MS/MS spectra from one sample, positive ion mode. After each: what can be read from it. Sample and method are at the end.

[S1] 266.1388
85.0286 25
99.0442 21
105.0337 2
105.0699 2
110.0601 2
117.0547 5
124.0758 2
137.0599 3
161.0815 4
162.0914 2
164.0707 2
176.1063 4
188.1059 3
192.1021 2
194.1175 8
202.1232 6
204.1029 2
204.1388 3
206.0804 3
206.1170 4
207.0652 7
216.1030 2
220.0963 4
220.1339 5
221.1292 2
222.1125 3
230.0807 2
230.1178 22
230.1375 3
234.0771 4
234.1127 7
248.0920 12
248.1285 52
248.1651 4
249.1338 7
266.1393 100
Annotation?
Composition C14H20NO4+; not identified further. RT 212 s.
Peak assignments: 266.1393 = precursor | 248.1285 = C14H18NO3+ | 234.1127 = C13H16NO3+ | 230.1178 = C14H16NO2+ | 222.1125 = C12H16NO3+ | 220.1339 = C13H18NO2+ | 220.0963 = C12H14NO3+ | 216.1030 = C13H14NO2+ | 207.0652 = C11H11O4+ | 206.1170 = C12H16NO2+ | 204.1388 = C13H18NO+ | 204.1029 = C12H14NO2+ | 202.1232 = C13H16NO+ | 194.1175 = C11H16NO2+ | 176.1063 = C11H14NO+ | 161.0815 = C7H13O4+ | 137.0599 = C8H9O2+ | 117.0547 = C5H9O3+ | 99.0442 = C5H7O2+ | 85.0286 = C4H5O2+

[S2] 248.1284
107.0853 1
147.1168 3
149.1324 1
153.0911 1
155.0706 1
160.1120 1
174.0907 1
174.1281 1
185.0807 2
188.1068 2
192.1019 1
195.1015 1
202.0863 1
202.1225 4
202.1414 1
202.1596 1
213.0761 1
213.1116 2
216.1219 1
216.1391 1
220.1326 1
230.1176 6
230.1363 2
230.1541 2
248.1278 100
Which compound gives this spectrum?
Composition C14H18NO3+; not identified further. RT 214 s.
Peak assignments: 248.1278 = precursor | 230.1176 = C14H16NO2+ | 220.1326 = C13H18NO2+ | 202.1225 = C13H16NO+ | 202.0863 = C12H12NO2+ | 195.1015 = C11H15O3+ | 192.1019 = C11H14NO2+ | 188.1068 = C12H14NO+ | 174.1281 = C12H16N+ | 174.0907 = C11H12NO+ | 160.1120 = C11H14N+ | 155.0706 = C8H11O3+ | 153.0911 = C9H13O2+ | 149.1324 = C11H17+ | 147.1168 = C11H15+ | 107.0853 = C8H11+

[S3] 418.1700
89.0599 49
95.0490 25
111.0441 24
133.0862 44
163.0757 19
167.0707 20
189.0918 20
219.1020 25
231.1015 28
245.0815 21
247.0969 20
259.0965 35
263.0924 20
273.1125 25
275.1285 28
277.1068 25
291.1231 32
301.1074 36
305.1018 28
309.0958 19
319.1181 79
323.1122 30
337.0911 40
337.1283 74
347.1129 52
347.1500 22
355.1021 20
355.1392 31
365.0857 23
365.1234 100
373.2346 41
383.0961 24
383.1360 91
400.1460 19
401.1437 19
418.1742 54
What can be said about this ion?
C18H28NO10+; most likely C18H24O10 as [M+NH4]+. No structure assigned. RT 216 s.
Peak assignments: 418.1742 = precursor | 401.1437 = C18H25O10+ | 365.1234 = C18H21O8+ | 355.1392 = C17H23O8+ | 355.1021 = C16H19O9+ | 347.1129 = C18H19O7+ | 337.1283 = C17H21O7+ | 323.1122 = C16H19O7+ | 319.1181 = C17H19O6+ | 305.1018 = C16H17O6+ | 301.1074 = C17H17O5+ | 291.1231 = C16H19O5+ | 277.1068 = C15H17O5+ | 275.1285 = C16H19O4+ | 273.1125 = C16H17O4+ | 259.0965 = C15H15O4+ | 219.1020 = C13H15O3+ | 189.0918 = C12H13O2+ | 167.0707 = C9H11O3+ | 163.0757 = C10H11O2+ | 133.0862 = C6H13O3+ | 111.0441 = C6H7O2+ | 95.0490 = C6H7O+ | 89.0599 = C4H9O2+

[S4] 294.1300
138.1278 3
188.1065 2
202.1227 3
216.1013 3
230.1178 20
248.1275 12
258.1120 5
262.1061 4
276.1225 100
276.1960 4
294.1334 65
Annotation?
Not annotated. RT 210 s.

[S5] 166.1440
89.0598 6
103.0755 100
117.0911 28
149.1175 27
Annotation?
C7H20NO3+; most likely C7H16O3 as [M+NH4]+. No structure assigned. RT 215 s.
Ranked candidates for C7H16O3 [M+NH4]+: 1-ethoxy-2-(2-methoxyethoxy)ethane, CCOCCOCCOC, p=0.07 | 1-ethoxy-2,3-dimethoxypropane, CCOCC(COC)OC, p=0.03 | none of these, p=0.90
Peak assignments: 149.1175 = C7H17O3+ | 117.0911 = C6H13O2+ | 103.0755 = C5H11O2+ | 89.0598 = C4H9O2+

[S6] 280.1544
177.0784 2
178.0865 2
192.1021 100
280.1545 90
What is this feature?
Composition C15H22NO4+; not identified further. RT 212 s.
Peak assignments: 280.1545 = precursor | 192.1021 = C11H14NO2+

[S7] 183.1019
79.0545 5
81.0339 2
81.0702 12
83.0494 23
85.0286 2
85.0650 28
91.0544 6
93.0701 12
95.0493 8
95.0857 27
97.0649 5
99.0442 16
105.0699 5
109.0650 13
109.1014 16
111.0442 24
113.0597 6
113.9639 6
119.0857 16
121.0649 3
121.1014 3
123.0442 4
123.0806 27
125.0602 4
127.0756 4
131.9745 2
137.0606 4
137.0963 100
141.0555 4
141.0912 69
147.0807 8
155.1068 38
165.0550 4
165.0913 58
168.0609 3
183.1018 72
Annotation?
Composition C10H15O3+; not identified further. RT 214 s.
Peak assignments: 183.1018 = precursor | 165.0913 = C10H13O2+ | 155.1068 = C9H15O2+ | 147.0807 = C10H11O+ | 141.0912 = C8H13O2+ | 137.0963 = C9H13O+ | 123.0806 = C8H11O+ | 123.0442 = C7H7O2+ | 119.0857 = C9H11+ | 113.0597 = C6H9O2+ | 111.0442 = C6H7O2+ | 109.1014 = C8H13+ | 109.0650 = C7H9O+ | 105.0699 = C8H9+ | 99.0442 = C5H7O2+ | 97.0649 = C6H9O+ | 95.0857 = C7H11+ | 95.0493 = C6H7O+ | 93.0701 = C7H9+ | 91.0544 = C7H7+ | 85.0650 = C5H9O+ | 83.0494 = C5H7O+ | 81.0702 = C6H9+ | 79.0545 = C6H7+

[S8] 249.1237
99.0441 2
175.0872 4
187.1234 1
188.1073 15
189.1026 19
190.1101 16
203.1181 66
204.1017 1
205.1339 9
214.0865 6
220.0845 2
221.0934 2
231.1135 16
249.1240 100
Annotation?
C13H17N2O3+; most likely C13H16N2O3 as [M+H]+. No structure assigned. RT 208 s.
Peak assignments: 249.1240 = precursor | 231.1135 = C13H15N2O2+ | 214.0865 = C13H12NO2+ | 205.1339 = C12H17N2O+ | 203.1181 = C12H15N2O+ | 190.1101 = C11H14N2O+• | 189.1026 = C11H13N2O+ | 188.1073 = C12H14NO+ | 175.0872 = C10H11N2O+

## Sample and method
Source given for the study: environmental samples
Instrument: Q Exactive
This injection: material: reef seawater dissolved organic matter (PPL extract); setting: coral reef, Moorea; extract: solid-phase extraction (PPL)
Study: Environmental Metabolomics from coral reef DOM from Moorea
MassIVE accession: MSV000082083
